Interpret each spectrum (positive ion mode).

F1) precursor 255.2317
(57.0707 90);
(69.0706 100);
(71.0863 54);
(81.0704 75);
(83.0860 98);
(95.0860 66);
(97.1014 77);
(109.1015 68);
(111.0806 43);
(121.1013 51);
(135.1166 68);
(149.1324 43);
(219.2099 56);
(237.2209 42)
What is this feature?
Ion formula C16H31O2+; adduct and structure open. Elutes at 151 s.
Fragment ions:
57.0707: C4H9+ (C12H22O2 lost)
69.0706: C5H9+ (C11H22O2 lost)
71.0863: C5H11+ (C11H20O2 lost)
81.0704: C6H9+ (C10H22O2 lost)
83.0860: C6H11+ (C10H20O2 lost)
95.0860: C7H11+ (C9H20O2 lost)
97.1014: C7H13+ (C9H18O2 lost)
109.1015: C8H13+ (C8H18O2 lost)
111.0806: C7H11O+ (C9H20O lost)
121.1013: C9H13+ (C7H18O2 lost)
135.1166: C10H15+ (C6H16O2 lost)

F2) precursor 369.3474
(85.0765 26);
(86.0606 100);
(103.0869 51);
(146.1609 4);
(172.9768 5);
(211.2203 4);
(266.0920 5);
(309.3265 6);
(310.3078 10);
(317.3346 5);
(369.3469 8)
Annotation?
Ion C22H45N2O2+, likely [M+H]+ of C22H44N2O2; structure open. Elutes at 173 s.
Candidates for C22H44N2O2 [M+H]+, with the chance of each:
CCCCCCCCCCCCCCCCCC(=O)NCCNC(C)=O (in silico) 17%
something else 83%
Fragment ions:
85.0765: C4H9N2+
86.0606: C4H8NO+
103.0869: C4H11N2O+
309.3265: C20H41N2+ (C2H4O2 lost)
369.3469: C22H45N2O2+ (precursor)

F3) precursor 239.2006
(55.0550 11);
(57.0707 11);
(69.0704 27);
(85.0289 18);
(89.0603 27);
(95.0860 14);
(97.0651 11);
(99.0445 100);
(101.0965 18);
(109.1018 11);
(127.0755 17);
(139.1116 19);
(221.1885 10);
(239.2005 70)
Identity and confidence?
Ion formula C15H27O2+; adduct and structure open. Elutes at 638 s.
Fragment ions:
55.0550: C4H7+ (C11H20O2 lost)
57.0707: C4H9+ (C11H18O2 lost)
69.0704: C5H9+ (C10H18O2 lost)
85.0289: C4H5O2+ (C11H22 lost)
95.0860: C7H11+ (C8H16O2 lost)
97.0651: C6H9O+ (C9H18O lost)
99.0445: C5H7O2+ (C10H20 lost)
101.0965: C6H13O+ (C9H14O lost)
109.1018: C8H13+ (C7H14O2 lost)
127.0755: C7H11O2+ (C8H16 lost)
139.1116: C9H15O+ (C6H12O lost)
239.2005: C15H27O2+ (precursor)

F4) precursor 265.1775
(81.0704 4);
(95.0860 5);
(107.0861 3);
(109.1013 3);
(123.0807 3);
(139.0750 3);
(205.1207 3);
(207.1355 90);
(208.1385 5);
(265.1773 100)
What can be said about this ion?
Ion formula C14H26NaO3+; adduct and structure open. Elutes at 136 s.
Fragment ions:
81.0704: C6H9+ (C8H17NaO3 lost)
95.0860: C7H11+ (C7H15NaO3 lost)
207.1355: C11H20NaO2+ (C3H6O lost)
265.1773: C14H26NaO3+ (precursor)

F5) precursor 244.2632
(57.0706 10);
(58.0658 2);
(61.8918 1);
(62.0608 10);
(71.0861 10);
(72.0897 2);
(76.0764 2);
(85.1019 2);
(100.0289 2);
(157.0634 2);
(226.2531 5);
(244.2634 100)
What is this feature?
Ion C15H34NO+, likely [M+H]+ of C15H33NO; structure open. Elutes at 141 s.
Candidates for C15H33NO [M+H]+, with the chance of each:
2-(tridecan-2-ylamino)ethanol, CCCCCCCCCCCC(C)NCCO 15%
something else 85%
Fragment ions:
57.0706: C4H9+ (C11H25NO lost)
58.0658: C3H8N+ (C12H26O lost)
62.0608: C2H8NO+ (C13H26 lost)
71.0861: C5H11+ (C10H23NO lost)
76.0764: C3H10NO+ (C12H24 lost)
85.1019: C6H13+ (C9H21NO lost)
226.2531: C15H32N+ (H2O lost)
244.2634: C15H34NO+ (precursor)

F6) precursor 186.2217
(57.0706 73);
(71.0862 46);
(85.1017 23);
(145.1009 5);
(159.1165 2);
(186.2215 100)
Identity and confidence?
Ion formula C12H28N+; adduct and structure open. Likely class: Organonitrogen compounds. Elutes at 139 s.
Fragment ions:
57.0706: C4H9+ (C8H19N lost)
71.0862: C5H11+ (C7H17N lost)
85.1017: C6H13+ (C6H15N lost)
186.2215: C12H28N+ (precursor)

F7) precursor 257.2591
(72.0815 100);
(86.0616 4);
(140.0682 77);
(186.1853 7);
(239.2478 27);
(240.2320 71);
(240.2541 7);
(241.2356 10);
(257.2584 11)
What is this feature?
Ion C15H33N2O+, likely [M+H]+ of C15H32N2O; structure open. Elutes at 118 s.
Fragment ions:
72.0815: C4H10N+ (C11H23NO lost)
186.1853: C11H24NO+ (C4H9N lost)
239.2478: C15H31N2+ (H2O lost)
240.2320: C15H30NO+ (NH3 lost)
257.2584: C15H33N2O+ (precursor)

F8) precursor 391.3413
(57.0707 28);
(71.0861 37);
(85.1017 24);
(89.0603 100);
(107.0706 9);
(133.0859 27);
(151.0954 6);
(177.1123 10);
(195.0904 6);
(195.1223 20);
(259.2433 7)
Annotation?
Ion formula C22H47O5+; adduct and structure open. Elutes at 169 s.
Fragment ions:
57.0707: C4H9+
71.0861: C5H11+
85.1017: C6H13+
107.0706: C4H11O3+
195.1223: C8H19O5+ (C14H28 lost)
259.2433: C19H31+ (C3H16O5 lost)

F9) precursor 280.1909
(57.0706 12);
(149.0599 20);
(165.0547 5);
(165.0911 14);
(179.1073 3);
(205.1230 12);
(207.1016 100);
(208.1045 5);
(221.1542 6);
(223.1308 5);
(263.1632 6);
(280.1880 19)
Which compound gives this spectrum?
Ion formula C16H26NO3+; adduct and structure open. Elutes at 123 s.
Fragment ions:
57.0706: C4H9+
149.0599: C9H9O2+ (C7H17NO lost)
165.0547: C9H9O3+ (C7H17N lost)
165.0911: C10H13O2+ (C6H13NO lost)
205.1230: C13H17O2+ (C3H9NO lost)
207.1016: C12H15O3+ (C4H11N lost)
221.1542: C14H21O2+ (C2H5NO lost)

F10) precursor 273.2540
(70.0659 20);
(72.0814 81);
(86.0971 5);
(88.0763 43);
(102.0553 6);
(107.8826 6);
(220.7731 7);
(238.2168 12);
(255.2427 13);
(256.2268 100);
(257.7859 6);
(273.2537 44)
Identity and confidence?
Ion formula C15H33N2O2+; adduct and structure open. Elutes at 117 s.
Fragment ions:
70.0659: C4H8N+
72.0814: C4H10N+
86.0971: C5H12N+ (C10H21NO2 lost)
88.0763: C4H10NO+ (C11H23NO lost)
102.0553: C4H8NO2+ (C11H25N lost)
238.2168: C15H28NO+ (H2O + NH3 lost)
256.2268: C15H30NO2+ (NH3 lost)
273.2537: C15H33N2O2+ (precursor)

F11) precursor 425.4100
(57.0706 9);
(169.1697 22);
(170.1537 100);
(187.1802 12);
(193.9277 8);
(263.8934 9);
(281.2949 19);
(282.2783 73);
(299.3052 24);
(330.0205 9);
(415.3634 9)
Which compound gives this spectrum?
Ion C26H53N2O2+, likely [M+H]+ of C26H52N2O2; structure open. Elutes at 182 s.
Candidates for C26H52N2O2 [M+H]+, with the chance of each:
CCCCCCCCCCCCCCCC(=O)NCCNC(=O)CCCCCCC (in silico) 20%
something else 80%
Fragment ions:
57.0706: C4H9+
169.1697: C10H21N2+
170.1537: C10H20NO+
187.1802: C10H23N2O+
281.2949: C18H37N2+ (C8H16O2 lost)

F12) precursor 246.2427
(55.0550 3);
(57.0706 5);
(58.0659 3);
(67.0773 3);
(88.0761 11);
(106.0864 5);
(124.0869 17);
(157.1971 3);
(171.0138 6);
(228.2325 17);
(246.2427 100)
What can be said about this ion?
Ion formula C14H32NO2+; adduct and structure open. Elutes at 128 s.
Fragment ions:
55.0550: C4H7+ (C10H25NO2 lost)
57.0706: C4H9+ (C10H23NO2 lost)
228.2325: C14H30NO+ (H2O lost)
246.2427: C14H32NO2+ (precursor)

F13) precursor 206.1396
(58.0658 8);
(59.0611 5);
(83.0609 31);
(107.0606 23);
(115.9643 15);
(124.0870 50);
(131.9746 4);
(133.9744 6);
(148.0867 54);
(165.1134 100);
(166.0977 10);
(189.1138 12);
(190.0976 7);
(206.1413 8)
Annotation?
Ion formula C10H16N5+; adduct and structure open. Elutes at 352 s.
Fragment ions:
58.0658: C3H8N+ (C7H8N4 lost)
59.0611: C2H7N2+ (C8H9N3 lost)
83.0609: C4H7N2+ (C6H9N3 lost)
107.0606: C6H7N2+ (C4H9N3 lost)
124.0870: C6H10N3+ (C4H6N2 lost)
148.0867: C8H10N3+ (C2H6N2 lost)
165.1134: C8H13N4+ (C2H3N lost)
189.1138: C10H13N4+ (NH3 lost)
206.1413: C10H16N5+ (precursor)

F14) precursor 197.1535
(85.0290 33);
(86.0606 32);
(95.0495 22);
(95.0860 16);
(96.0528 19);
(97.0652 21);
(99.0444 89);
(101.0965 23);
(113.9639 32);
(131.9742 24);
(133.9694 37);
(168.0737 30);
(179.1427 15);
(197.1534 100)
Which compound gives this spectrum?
Ion formula C12H21O2+; adduct and structure open. Elutes at 147 s.
Fragment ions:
85.0290: C4H5O2+ (C8H16 lost)
95.0495: C6H7O+ (C6H14O lost)
95.0860: C7H11+ (C5H10O2 lost)
97.0652: C6H9O+ (C6H12O lost)
99.0444: C5H7O2+ (C7H14 lost)
101.0965: C6H13O+ (C6H8O lost)
179.1427: C12H19O+ (H2O lost)
197.1534: C12H21O2+ (precursor)

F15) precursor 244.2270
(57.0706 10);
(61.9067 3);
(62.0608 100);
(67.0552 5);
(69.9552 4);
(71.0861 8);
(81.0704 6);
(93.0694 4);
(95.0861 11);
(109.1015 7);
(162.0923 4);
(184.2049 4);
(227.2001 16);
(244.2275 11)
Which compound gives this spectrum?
N-lauroylethanolamine, CCCCCCCCCCCC(=O)NCCO or a close isomer (C14H29NO2, [M+H]+). Elutes at 148 s.
Candidates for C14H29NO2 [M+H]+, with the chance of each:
N-lauroylethanolamine, CCCCCCCCCCCC(=O)NCCO 91%
something else 9%
Fragment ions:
57.0706: C4H9+ (C10H21NO2 lost)
62.0608: C2H8NO+ (C12H22O lost)
67.0552: C5H7+ (C9H23NO2 lost)
71.0861: C5H11+ (C9H19NO2 lost)
81.0704: C6H9+ (C8H21NO2 lost)
93.0694: C7H9+ (C7H21NO2 lost)
95.0861: C7H11+ (C7H19NO2 lost)
109.1015: C8H13+ (C6H17NO2 lost)
227.2001: C14H27O2+ (NH3 lost)
244.2275: C14H30NO2+ (precursor)

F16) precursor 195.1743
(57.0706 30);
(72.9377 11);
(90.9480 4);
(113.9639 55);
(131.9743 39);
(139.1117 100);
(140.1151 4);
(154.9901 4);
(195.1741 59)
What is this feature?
Ion C13H23O+, likely [M+H]+ of C13H22O; structure open. Elutes at 154 s.
Fragment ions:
57.0706: C4H9+ (C9H14O lost)
139.1117: C9H15O+ (C4H8 lost)
195.1741: C13H23O+ (precursor)

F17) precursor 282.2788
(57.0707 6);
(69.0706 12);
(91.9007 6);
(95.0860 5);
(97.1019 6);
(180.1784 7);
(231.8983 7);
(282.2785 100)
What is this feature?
Ion formula C18H36NO+; adduct and structure open. Elutes at 631 s.
Fragment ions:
57.0707: C4H9+
69.0706: C5H9+
95.0860: C7H11+ (C11H25NO lost)
97.1019: C7H13+ (C11H23NO lost)
282.2785: C18H36NO+ (precursor)

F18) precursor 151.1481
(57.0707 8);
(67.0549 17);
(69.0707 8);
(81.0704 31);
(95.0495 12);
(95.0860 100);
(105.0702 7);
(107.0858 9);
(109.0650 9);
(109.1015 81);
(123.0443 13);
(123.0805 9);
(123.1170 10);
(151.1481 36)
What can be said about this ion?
Ion formula C11H19+; adduct and structure open. Elutes at 137 s.
Fragment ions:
57.0707: C4H9+ (C7H10 lost)
67.0549: C5H7+ (C6H12 lost)
69.0707: C5H9+ (C6H10 lost)
81.0704: C6H9+ (C5H10 lost)
95.0860: C7H11+ (C4H8 lost)
107.0858: C8H11+ (C3H8 lost)
109.1015: C8H13+ (C3H6 lost)
123.1170: C9H15+ (C2H4 lost)
151.1481: C11H19+ (precursor)

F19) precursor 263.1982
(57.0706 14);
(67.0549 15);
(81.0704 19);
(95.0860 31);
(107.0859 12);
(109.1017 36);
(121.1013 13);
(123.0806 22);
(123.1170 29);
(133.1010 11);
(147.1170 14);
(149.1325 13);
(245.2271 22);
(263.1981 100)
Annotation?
Ion formula C15H28NaO2+; adduct and structure open. Another ion of the same compound would help confirm this. Elutes at 154 s.
Fragment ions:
57.0706: C4H9+
67.0549: C5H7+ (C10H21NaO2 lost)
81.0704: C6H9+ (C9H19NaO2 lost)
95.0860: C7H11+ (C8H17NaO2 lost)
107.0859: C8H11+ (C7H17NaO2 lost)
109.1017: C8H13+ (C7H15NaO2 lost)
121.1013: C9H13+ (C6H15NaO2 lost)
123.0806: C8H11O+ (C7H17NaO lost)
123.1170: C9H15+ (C6H13NaO2 lost)
133.1010: C10H13+ (C5H15NaO2 lost)
149.1325: C11H17+ (C4H11NaO2 lost)
263.1981: C15H28NaO2+ (precursor)

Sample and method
Species named by the depositors: Rattus norvegicus
Instrument: Q Exactive
Method: wash method
Project: ONR Primary - Stool and Plasma
Keywords: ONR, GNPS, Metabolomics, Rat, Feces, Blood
